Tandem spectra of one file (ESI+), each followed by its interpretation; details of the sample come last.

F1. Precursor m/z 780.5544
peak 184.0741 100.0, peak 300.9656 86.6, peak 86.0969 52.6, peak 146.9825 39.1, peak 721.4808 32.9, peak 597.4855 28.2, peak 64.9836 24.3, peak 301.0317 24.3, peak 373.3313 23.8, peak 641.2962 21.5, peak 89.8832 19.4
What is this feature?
Ion formula C44H79NO8P+; adduct and structure open. RT 56 s. Collision energy 40.
Peaks: 86.0969 C5H12N+ | 184.0741 C5H15NO4P+ | 373.3313 C22H45O4+ | 597.4855 C32H70O7P+ | 721.4808 C41H70O8P+

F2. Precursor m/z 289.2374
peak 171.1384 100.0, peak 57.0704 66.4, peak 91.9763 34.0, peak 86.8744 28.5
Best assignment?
Ion formula C16H33O4+; adduct and structure open. RT 27 s. Collision energy 40.
Peaks: 57.0704 C4H9+ | 171.1384 C10H19O2+
Candidates for C16H32O4 [M+H]+, with the chance of each: 2-(2-butoxyethoxy)ethyl octanoate, CCCCCCCC(=O)OCCOCCOCCCC 0.28 | 2-(2-butoxyethoxy)ethyl 2-ethyl-4-methylpentanoate, CCCCOCCOCCOC(=O)C(CC)CC(C)C 0.06 | other 0.66

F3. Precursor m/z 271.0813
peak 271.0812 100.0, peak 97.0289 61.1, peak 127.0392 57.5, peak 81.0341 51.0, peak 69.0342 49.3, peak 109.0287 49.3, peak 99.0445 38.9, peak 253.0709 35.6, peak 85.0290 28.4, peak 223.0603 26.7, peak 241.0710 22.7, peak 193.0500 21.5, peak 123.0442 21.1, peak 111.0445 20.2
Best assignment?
Ion formula C12H15O7+; adduct and structure open. RT 84 s. Collision energy 40.
Peaks: 69.0342 C4H5O+ | 81.0341 C5H5O+ | 85.0290 C4H5O2+ | 97.0289 C5H5O2+ | 99.0445 C5H7O2+ | 109.0287 C6H5O2+ | 111.0445 C6H7O2+ | 123.0442 C7H7O2+ | 127.0392 C6H7O3+ | 193.0500 C10H9O4+ | 223.0603 C11H11O5+ | 241.0710 C11H13O6+ | 253.0709 C12H13O6+ | 271.0812 C12H15O7+ (precursor)

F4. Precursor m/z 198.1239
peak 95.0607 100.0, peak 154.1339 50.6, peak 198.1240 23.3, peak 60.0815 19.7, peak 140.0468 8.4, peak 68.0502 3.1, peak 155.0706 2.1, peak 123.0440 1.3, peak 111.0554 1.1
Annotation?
Ion formula C9H16N3O2+; adduct and structure open. RT 77 s. Collision energy 40.
Peaks: 60.0815 C3H10N+ | 95.0607 C5H7N2+ | 154.1339 C8H16N3+ | 198.1240 C9H16N3O2+ (precursor)

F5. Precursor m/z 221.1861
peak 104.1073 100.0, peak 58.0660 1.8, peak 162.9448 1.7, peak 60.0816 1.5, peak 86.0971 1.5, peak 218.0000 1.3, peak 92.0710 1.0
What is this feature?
The ion is best explained as C10H25N2O3+. RT 80 s. Collision energy 40.
Peaks: 104.1073 C5H14NO+

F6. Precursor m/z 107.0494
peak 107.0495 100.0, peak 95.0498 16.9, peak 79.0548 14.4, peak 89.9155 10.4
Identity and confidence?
Ion formula C7H7O+; adduct and structure open. RT 24 s. Collision energy 40.
Peaks: 79.0548 C6H7+ | 107.0495 C7H7O+ (precursor)

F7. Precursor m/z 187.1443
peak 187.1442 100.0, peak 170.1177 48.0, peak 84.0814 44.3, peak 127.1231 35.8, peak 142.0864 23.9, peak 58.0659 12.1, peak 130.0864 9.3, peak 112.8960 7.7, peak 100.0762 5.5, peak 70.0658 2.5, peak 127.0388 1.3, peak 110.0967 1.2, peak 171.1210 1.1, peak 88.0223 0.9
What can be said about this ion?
Likely formula C9H18N2O2 ([M+H]+, ion C9H19N2O2+). RT 77 s. Collision energy 40.
Peaks: 58.0659 C3H8N+ | 70.0658 C4H8N+ | 84.0814 C5H10N+ | 100.0762 C5H10NO+ | 127.1231 C7H15N2+ | 130.0864 C6H12NO2+ | 142.0864 C7H12NO2+ | 170.1177 C9H16NO2+ | 187.1442 C9H19N2O2+ (precursor)
Candidates for C9H18N2O2 [M+H]+, with the chance of each: 2-[1-(3-aminopropyl)pyrrolidin-2-yl]acetic acid, NCCCN1CCCC1CC(=O)O 0.44 | other 0.56

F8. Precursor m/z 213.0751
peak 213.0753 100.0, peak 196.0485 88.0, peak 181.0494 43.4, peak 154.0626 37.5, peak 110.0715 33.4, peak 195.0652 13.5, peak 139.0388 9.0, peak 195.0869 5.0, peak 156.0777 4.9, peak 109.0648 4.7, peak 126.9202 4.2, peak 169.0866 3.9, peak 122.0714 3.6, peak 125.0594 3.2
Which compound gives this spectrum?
Ion formula C6H14KN4O2+; adduct and structure open. Likely class: Carboxylic acids and derivatives. Another ion of the same compound would help confirm this. RT 73 s. Collision energy 40.
Peaks: 110.0715 C5H8N3+ | 122.0714 C6H8N3+ | 156.0777 C6H10N3O2+ | 181.0494 C5H10KN4O+ | 195.0652 C6H12KN4O+ | 196.0485 C6H11KN3O2+ | 213.0753 C6H14KN4O2+ (precursor)

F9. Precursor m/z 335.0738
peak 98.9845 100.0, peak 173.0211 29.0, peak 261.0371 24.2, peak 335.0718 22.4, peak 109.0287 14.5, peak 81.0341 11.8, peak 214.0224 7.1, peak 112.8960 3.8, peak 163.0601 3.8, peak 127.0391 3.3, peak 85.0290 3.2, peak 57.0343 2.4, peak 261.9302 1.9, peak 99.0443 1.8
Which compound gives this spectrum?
Likely formula C9H19O11P ([M+H]+, ion C9H20O11P+). RT 78 s. Collision energy 40.
Peaks: 81.0341 C5H5O+ | 98.9845 H4O4P+ | 109.0287 C6H5O2+ | 173.0211 C3H10O6P+ | 261.0371 C6H14O9P+ | 335.0718 C9H20O11P+ (precursor)
Candidates for C9H19O11P [M+H]+, with the chance of each: Glycerylphosphoinositol, O=P(O)(OCC(O)CO)OC1C(O)C(O)C(O)C(O)C1O 0.39 | O=P(O)(OCC(O)CO)OC1OC(CO)C(O)C(O)C1O 0.04 | O=P(O)(OC(CO)CO)OC1C(O)C(O)C(O)C(O)C1O (in silico) 0.03 | other 0.54

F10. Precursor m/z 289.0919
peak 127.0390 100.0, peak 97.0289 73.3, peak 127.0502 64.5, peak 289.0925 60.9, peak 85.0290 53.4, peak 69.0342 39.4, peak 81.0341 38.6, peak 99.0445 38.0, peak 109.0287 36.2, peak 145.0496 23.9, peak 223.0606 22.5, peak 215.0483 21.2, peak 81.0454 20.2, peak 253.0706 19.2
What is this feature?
Ion formula C12H17O8+; adduct and structure open. RT 84 s. Collision energy 40.
Peaks: 69.0342 C4H5O+ | 81.0341 C5H5O+ | 85.0290 C4H5O2+ | 97.0289 C5H5O2+ | 99.0445 C5H7O2+ | 109.0287 C6H5O2+ | 127.0390 C6H7O3+ | 145.0496 C6H9O4+ | 223.0606 C11H11O5+ | 253.0706 C12H13O6+ | 289.0925 C12H17O8+ (precursor)

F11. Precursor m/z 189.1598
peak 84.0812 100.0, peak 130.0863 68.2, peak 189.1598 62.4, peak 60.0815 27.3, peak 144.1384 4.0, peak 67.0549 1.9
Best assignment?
Ion formula C9H21N2O2+; adduct and structure open. RT 75 s. Collision energy 40.
Peaks: 60.0815 C3H10N+ | 84.0812 C5H10N+ | 130.0863 C6H12NO2+ | 144.1384 C8H18NO+ | 189.1598 C9H21N2O2+ (precursor)

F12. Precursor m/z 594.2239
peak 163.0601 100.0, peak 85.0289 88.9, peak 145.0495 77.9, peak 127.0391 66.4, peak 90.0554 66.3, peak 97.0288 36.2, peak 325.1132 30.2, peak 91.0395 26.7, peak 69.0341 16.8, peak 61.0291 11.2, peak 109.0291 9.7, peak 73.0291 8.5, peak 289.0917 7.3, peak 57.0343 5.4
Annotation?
Ion formula C21H40NO18+; adduct and structure open. RT 84 s. Collision energy 40.
Peaks: 57.0343 C3H5O+ | 61.0291 C2H5O2+ | 69.0341 C4H5O+ | 73.0291 C3H5O2+ | 85.0289 C4H5O2+ | 91.0395 C3H7O3+ | 97.0288 C5H5O2+ | 109.0291 C6H5O2+ | 127.0391 C6H7O3+ | 145.0495 C6H9O4+ | 163.0601 C6H11O5+ | 289.0917 C12H17O8+ | 325.1132 C12H21O10+

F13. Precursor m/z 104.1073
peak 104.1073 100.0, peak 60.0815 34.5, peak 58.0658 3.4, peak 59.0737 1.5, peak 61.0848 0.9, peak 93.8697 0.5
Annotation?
Ion formula C5H14NO+; adduct and structure open. Likely class: Organonitrogen compounds. Possibly formed in the source. RT 77 s. Collision energy 40.
Peaks: 58.0658 C3H8N+ | 60.0815 C3H10N+ | 104.1073 C5H14NO+ (precursor)

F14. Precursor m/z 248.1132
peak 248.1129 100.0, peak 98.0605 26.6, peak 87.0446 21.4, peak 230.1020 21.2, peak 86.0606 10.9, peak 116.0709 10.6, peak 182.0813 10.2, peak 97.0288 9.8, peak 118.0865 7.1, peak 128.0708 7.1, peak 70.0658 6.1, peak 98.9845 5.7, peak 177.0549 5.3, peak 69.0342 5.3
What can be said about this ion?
Ion formula C10H18NO6+; adduct and structure open. RT 83 s. Collision energy 40.
Peaks: 69.0342 C4H5O+ | 70.0658 C4H8N+ | 86.0606 C4H8NO+ | 87.0446 C4H7O2+ | 97.0288 C5H5O2+ | 98.0605 C5H8NO+ | 116.0709 C5H10NO2+ | 118.0865 C5H12NO2+ | 128.0708 C6H10NO2+ | 177.0549 C10H9O3+ | 182.0813 C9H12NO3+ | 230.1020 C10H16NO5+ | 248.1129 C10H18NO6+ (precursor)

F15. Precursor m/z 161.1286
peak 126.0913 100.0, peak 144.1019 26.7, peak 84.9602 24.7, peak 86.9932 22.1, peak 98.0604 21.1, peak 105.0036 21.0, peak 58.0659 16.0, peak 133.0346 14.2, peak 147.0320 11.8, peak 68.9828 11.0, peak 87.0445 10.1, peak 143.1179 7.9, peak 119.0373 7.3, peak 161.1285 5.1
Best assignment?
Ion formula C7H17N2O2+; adduct and structure open. RT 70 s. Collision energy 40.
Peaks: 58.0659 C3H8N+ | 87.0445 C4H7O2+ | 98.0604 C5H8NO+ | 126.0913 C7H12NO+ | 143.1179 C7H15N2O+ | 144.1019 C7H14NO2+ | 161.1285 C7H17N2O2+ (precursor)

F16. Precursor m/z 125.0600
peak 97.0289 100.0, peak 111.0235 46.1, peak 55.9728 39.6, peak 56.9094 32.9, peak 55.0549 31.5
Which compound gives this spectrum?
Ion formula C7H9O2+; adduct and structure open. RT 37 s. Collision energy 40.
Peaks: 55.0549 C4H7+ | 97.0289 C5H5O2+

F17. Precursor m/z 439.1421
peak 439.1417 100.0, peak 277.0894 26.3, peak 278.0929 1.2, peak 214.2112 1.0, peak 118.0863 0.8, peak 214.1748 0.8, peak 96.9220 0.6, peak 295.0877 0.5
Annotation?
Likely formula C15H28O13 ([M+Na]+, ion C15H28NaO13+). RT 82 s. Collision energy 40.
Peaks: 277.0894 C9H18NaO8+ | 439.1417 C15H28NaO13+ (precursor)

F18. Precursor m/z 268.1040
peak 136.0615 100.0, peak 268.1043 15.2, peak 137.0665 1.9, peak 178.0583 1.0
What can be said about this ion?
Ion formula C10H14N5O4+; adduct and structure open. RT 84 s. Collision energy 40.
Peaks: 136.0615 C5H6N5+ | 268.1043 C10H14N5O4+ (precursor)
Candidates for C10H13N5O4 [M+H]+, with the chance of each: 2-(hydroxymethyl)-5-(2-imino-1H-purin-9-yl)oxolane-3,4-diol, N=c1nc2c(c[nH]1)ncn2C1OC(CO)C(O)C1O 0.08 | Adenosine, Nc1ncnc2c1ncn2C1OC(CO)C(O)C1O 0.06 | 2-(6-aminopurin-9-yl)-5-methoxyoxolane-3,4-diol, COC1OC(n2cnc3c(N)ncnc32)C(O)C1O 0.05 | other 0.81

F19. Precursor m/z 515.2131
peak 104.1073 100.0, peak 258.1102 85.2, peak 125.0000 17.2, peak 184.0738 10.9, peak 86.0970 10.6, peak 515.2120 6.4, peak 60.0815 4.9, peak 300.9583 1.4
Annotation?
Ion formula C16H41N2O12P2+; adduct and structure open. RT 80 s. Collision energy 40.
Peaks: 60.0815 C3H10N+ | 86.0970 C5H12N+ | 104.1073 C5H14NO+ | 125.0000 C2H6O4P+ | 184.0738 C5H15NO4P+ | 258.1102 C8H21NO6P+ | 515.2120 C16H41N2O12P2+ (precursor)

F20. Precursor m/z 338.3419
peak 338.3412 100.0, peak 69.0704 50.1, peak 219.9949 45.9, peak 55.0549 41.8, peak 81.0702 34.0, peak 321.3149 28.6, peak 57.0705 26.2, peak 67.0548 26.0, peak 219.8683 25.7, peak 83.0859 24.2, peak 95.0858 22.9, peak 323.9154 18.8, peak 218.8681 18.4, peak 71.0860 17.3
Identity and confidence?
Ion formula C22H44NO+; adduct and structure open. Likely class: Fatty Acyls. RT 38 s. Collision energy 40.
Peaks: 55.0549 C4H7+ | 57.0705 C4H9+ | 67.0548 C5H7+ | 69.0704 C5H9+ | 71.0860 C5H11+ | 81.0702 C6H9+ | 83.0859 C6H11+ | 95.0858 C7H11+ | 321.3149 C22H41O+ | 338.3412 C22H44NO+ (precursor)

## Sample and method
Sample origin: Triticum aestivum
Mass spectrometer: Thermo Q Exactive HF-X Orbitrap
Sample metadata: material: grain; strain: Zhengmai 7698; method: positive polarity, C18; extract: 80% methanol; chromatography: Reversed phase; Thermo Hypersil GOLD C18 (100 x 2.1mm, 1.9um); sample source: wheat grains
Data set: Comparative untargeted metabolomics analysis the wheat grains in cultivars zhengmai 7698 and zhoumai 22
